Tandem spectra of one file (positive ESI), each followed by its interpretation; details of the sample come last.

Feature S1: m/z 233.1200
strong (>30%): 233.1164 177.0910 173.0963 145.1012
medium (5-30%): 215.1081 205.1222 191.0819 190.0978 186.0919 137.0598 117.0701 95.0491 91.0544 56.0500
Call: The ion is C14H17O3+. Confidence 0.92. Eluted at 19 s.
Assigned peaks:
  91.0544 C7H7+
  95.0491 C6H7O+
  117.0701 C9H9+
  137.0598 C8H9O2+
  145.1012 C11H13+
  173.0963 C12H13O+
  177.0910 C11H13O2+
  205.1222 C13H17O2+
  215.1081 C14H15O2+
  233.1164 precursor

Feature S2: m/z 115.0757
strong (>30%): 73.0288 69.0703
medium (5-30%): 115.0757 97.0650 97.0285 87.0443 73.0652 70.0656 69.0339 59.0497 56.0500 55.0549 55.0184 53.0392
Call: C6H11O2+; most likely C6H10O2 as [M+H]+. No structure assigned. Confidence 0.98. Eluted at 21 s.
Ranked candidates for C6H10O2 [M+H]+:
  0.05 4-Methyl-2-pentenoic acid, CC(C)C=CC(=O)O
  0.04 2-Hexenoic acid, CCCC=CC(=O)O
  0.04 5-Hexanolide, CC1CCCC(=O)O1
  0.87 none of these
Assigned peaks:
  53.0392 C4H5+
  55.0184 C3H3O+
  55.0549 C4H7+
  59.0497 C3H7O+
  69.0339 C4H5O+
  69.0703 C5H9+
  73.0288 C3H5O2+
  73.0652 C4H9O+
  87.0443 C4H7O2+
  97.0650 C6H9O+
  115.0757 precursor

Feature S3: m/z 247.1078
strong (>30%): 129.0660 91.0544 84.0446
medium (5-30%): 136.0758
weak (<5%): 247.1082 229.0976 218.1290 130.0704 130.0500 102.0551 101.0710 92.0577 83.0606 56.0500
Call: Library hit: Antineoplaston A10; C13H14N2O3; [M+H]+; O=C1CCC(NC(=O)Cc2ccccc2)C(=O)N1. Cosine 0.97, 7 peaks. Eluted at 23 s.
Assigned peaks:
  56.0500 C3H6N+
  83.0606 C4H7N2+
  84.0446 C4H6NO+
  91.0544 C7H7+ benzyl/tropylium
  101.0710 C4H9N2O+
  129.0660 C5H9N2O2+
  136.0758 C8H10NO+
  229.0976 C13H13N2O2+
  247.1082 precursor

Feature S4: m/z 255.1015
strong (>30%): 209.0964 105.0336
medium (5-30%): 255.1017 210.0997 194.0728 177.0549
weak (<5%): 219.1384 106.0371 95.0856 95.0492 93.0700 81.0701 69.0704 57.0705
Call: [M+H]+, C16H14O3, O=C(c1ccccc1)c1cccc(C(C)C(=O)O)c1, Ketoprofen [level 2] No standard was run, so an isomer is possible. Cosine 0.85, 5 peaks. Eluted at 25 s.
Assigned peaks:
  105.0336 C7H5O+ benzoyl
  177.0549 C10H9O3+
  209.0964 C15H13O+
  255.1017 precursor

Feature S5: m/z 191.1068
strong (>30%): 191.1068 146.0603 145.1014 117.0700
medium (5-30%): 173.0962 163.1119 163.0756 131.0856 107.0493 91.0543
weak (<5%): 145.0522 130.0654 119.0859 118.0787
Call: The ion is C12H15O2+. Confidence 1.00. Eluted at 30 s.
Assigned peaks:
  91.0543 C7H7+
  107.0493 C7H7O+
  117.0700 C9H9+
  119.0859 C9H11+
  131.0856 C10H11+
  145.1014 C11H13+
  163.0756 C10H11O2+
  163.1119 C11H15O+
  173.0962 C12H13O+
  191.1068 precursor

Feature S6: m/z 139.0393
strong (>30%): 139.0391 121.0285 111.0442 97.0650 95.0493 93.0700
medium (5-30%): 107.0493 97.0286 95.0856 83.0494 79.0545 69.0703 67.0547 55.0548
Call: The ion is C7H7O3+. Confidence 0.99. Eluted at 30 s.
Assigned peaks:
  55.0548 C4H7+
  67.0547 C5H7+
  83.0494 C5H7O+
  95.0493 C6H7O+
  97.0286 C5H5O2+
  111.0442 C6H7O2+
  121.0285 C7H5O2+
  139.0391 precursor

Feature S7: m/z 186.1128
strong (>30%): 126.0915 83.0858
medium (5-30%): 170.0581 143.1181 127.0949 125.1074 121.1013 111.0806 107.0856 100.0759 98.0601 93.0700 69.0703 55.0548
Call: The ion is C9H16NO3+. Confidence 0.99. Eluted at 31 s.
Assigned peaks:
  55.0548 C4H7+
  69.0703 C5H9+
  83.0858 C6H11+
  93.0700 C7H9+
  98.0601 C5H8NO+
  100.0759 C5H10NO+
  107.0856 C8H11+
  111.0806 C7H11O+
  126.0915 C7H12NO+

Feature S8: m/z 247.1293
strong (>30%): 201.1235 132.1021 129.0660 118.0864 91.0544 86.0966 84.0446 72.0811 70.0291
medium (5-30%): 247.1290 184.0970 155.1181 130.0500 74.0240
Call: C10H19N2O5+; most likely C10H18N2O5 as [M+H]+. No structure assigned. Confidence 0.91. Eluted at 35 s.
Ranked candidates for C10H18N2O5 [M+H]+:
  0.43 beta-Aspartylleucine, CC(C)CC(NC(=O)CC(N)C(=O)O)C(=O)O
  0.03 Asp-Ile, CCC(C)C(NC(=O)C(N)CC(=O)O)C(=O)O
  0.54 none of these
Assigned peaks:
  70.0291 C3H4NO+
  72.0811 C4H10N+
  74.0240 C2H4NO2+
  84.0446 C4H6NO+
  86.0966 C5H12N+
  91.0544 C7H7+
  118.0864 C5H12NO2+
  129.0660 C5H9N2O2+
  130.0500 C5H8NO3+
  132.1021 C6H14NO2+
  155.1181 C8H15N2O+
  184.0970 C9H14NO3+
  201.1235 C9H17N2O3+
  247.1290 precursor

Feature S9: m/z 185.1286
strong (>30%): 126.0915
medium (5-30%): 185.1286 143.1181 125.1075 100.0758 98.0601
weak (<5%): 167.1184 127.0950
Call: The ion is C9H17N2O2+. Class: Pyrrolidines. Confidence 1.00. Eluted at 37 s.
Assigned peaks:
  98.0601 C5H8NO+
  100.0758 C5H10NO+
  125.1075 C7H13N2+
  126.0915 C7H12NO+
  143.1181 C7H15N2O+
  185.1286 precursor

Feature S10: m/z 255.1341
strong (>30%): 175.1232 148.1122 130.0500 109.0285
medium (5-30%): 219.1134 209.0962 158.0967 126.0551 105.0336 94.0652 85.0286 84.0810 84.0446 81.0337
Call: C12H19N2O4+; most likely C12H18N2O4 as [M+H]+. No structure assigned. Confidence 0.96. Eluted at 39 s.
Ranked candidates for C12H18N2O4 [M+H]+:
  0.21 pyrraline, NC(CCCCn1c(C=O)ccc1CO)C(=O)O
  0.03 CCC=CC=CC(=O)NC(CCC(N)=O)C(=O)O (in silico)
  0.76 none of these
Assigned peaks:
  81.0337 C5H5O+
  84.0446 C4H6NO+
  84.0810 C5H10N+
  85.0286 C4H5O2+
  94.0652 C6H8N+
  105.0336 C7H5O+
  109.0285 C6H5O2+
  126.0551 C6H8NO2+
  130.0500 C5H8NO3+
  148.1122 C10H14N+
  158.0967 C11H12N+
  175.1232 C11H15N2+
  219.1134 C12H15N2O2+

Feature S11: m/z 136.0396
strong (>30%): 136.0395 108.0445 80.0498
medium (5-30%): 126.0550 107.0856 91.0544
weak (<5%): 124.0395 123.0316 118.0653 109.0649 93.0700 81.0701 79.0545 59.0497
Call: The ion is C7H6NO2+. Confidence 0.98. Eluted at 40 s.
Assigned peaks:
  80.0498 C5H6N+
  108.0445 C6H6NO+
  136.0395 precursor

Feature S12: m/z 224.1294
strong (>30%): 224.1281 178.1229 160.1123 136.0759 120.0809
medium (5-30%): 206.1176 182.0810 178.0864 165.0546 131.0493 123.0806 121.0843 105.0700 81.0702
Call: The ion is C12H18NO3+. Confidence 1.00. Eluted at 41 s.
Assigned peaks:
  81.0702 C6H9+
  105.0700 C8H9+
  120.0809 C8H10N+
  123.0806 C8H11O+
  131.0493 C9H7O+
  136.0759 C8H10NO+
  160.1123 C11H14N+
  165.0546 C9H9O3+
  178.0864 C10H12NO2+
  178.1229 C11H16NO+
  182.0810 C9H12NO3+
  206.1176 C12H16NO2+
  224.1281 precursor

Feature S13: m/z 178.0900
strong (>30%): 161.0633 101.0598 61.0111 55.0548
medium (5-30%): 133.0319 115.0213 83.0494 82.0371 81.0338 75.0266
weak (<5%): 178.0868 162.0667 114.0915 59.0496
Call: The ion is C7H16NO2S+. Confidence 1.00. Eluted at 43 s.
Assigned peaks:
  55.0548 C4H7+
  59.0496 C3H7O+
  61.0111 C2H5S+
  75.0266 C3H7S+
  81.0338 C5H5O+
  83.0494 C5H7O+
  101.0598 C5H9O2+
  115.0213 C5H7OS+
  133.0319 C5H9O2S+
  161.0633 C7H13O2S+

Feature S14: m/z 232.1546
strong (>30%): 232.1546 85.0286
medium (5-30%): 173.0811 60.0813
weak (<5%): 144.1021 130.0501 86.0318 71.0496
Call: [M]+ of CAR 4:0, C11H22NO4; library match, given at the level the spectrum supports. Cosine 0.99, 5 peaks. Eluted at 44 s.
Assigned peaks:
  60.0813 C3H10N+
  71.0496 C4H7O+
  85.0286 C4H5O2+
  144.1021 C7H14NO2+
  173.0811 C8H13O4+
  232.1546 precursor

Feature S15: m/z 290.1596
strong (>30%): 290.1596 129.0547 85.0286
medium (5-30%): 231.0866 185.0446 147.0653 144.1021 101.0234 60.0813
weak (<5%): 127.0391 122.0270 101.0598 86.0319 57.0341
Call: Level 3: CAR 6:1;O2 | C13H23NO6 | [M+H]+. Eluted at 45 s.
Assigned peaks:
  60.0813 C3H10N+
  85.0286 C4H5O2+
  101.0234 C4H5O3+
  127.0391 C6H7O3+
  129.0547 C6H9O3+
  144.1021 C7H14NO2+
  147.0653 C6H11O4+
  231.0866 C10H15O6+
  290.1596 precursor

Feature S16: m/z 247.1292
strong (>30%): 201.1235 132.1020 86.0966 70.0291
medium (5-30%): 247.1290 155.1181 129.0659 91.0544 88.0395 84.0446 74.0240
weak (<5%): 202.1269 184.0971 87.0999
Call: The ion is C10H19N2O5+. Confidence 1.00. Eluted at 45 s.
Assigned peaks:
  70.0291 C3H4NO+
  74.0240 C2H4NO2+
  84.0446 C4H6NO+
  86.0966 C5H12N+
  88.0395 C3H6NO2+
  91.0544 C7H7+
  129.0659 C5H9N2O2+
  132.1020 C6H14NO2+
  155.1181 C8H15N2O+
  201.1235 C9H17N2O3+
  247.1290 precursor

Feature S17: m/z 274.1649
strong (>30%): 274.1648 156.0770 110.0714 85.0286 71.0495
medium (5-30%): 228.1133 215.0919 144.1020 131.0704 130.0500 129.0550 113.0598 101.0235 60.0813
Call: acylcarnitine; CAR 6:1;O; C13H23NO5; [M+H]+. Eluted at 47 s.
Assigned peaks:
  60.0813 C3H10N+
  71.0495 C4H7O+
  85.0286 C4H5O2+
  101.0235 C4H5O3+
  113.0598 C6H9O2+
  129.0550 C6H9O3+
  130.0500 C5H8NO3+
  131.0704 C6H11O3+
  144.1020 C7H14NO2+
  215.0919 C10H15O5+
  274.1648 precursor

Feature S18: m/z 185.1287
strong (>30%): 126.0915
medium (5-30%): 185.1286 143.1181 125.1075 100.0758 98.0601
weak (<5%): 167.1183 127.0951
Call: The ion is C9H17N2O2+. Class: Pyrrolidines. Confidence 1.00. Eluted at 47 s.
Assigned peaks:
  98.0601 C5H8NO+
  100.0758 C5H10NO+
  125.1075 C7H13N2+
  126.0915 C7H12NO+
  143.1181 C7H15N2O+
  185.1286 precursor

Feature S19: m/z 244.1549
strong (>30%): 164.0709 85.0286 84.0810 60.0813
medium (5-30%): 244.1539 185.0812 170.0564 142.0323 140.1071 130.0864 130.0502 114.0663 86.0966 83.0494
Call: acylcarnitine; CAR 5:1; C12H21NO4; [M+H]+. Eluted at 48 s.
Assigned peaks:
  60.0813 C3H10N+
  83.0494 C5H7O+
  84.0810 C5H10N+
  85.0286 C4H5O2+
  86.0966 C5H12N+
  130.0502 C5H8NO3+
  130.0864 C6H12NO2+
  140.1071 C8H14NO+
  164.0709 C9H10NO2+
  185.0812 C9H13O4+
  244.1539 precursor

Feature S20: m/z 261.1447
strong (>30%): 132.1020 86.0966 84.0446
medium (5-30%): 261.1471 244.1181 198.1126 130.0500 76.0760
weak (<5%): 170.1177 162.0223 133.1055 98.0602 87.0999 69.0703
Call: [M+H]+, C11H20N2O5, CC(C)CC(NC(=O)CCC(N)C(=O)O)C(=O)O, gamma-Glutamylleucine [level 2] Regioisomers cannot be ruled out by MS2. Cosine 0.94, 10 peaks. Eluted at 49 s.
Assigned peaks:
  84.0446 C4H6NO+
  86.0966 C5H12N+
  130.0500 C5H8NO3+
  132.1020 C6H14NO2+
  170.1177 C9H16NO2+
  198.1126 C10H16NO3+
  244.1181 C11H18NO5+
  261.1471 precursor

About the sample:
Sample origin: Homo sapiens
MS platform: Q Exactive
Study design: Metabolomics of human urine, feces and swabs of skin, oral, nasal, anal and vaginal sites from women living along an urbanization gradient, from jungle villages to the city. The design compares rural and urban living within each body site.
Material: urine
Clinical group: healthy
Extract: methanol
Method: C18 positive ESI, Q Exactive
Data set: Amerindians UrbanizationGradient
Tags: feces, urine, skin, urban
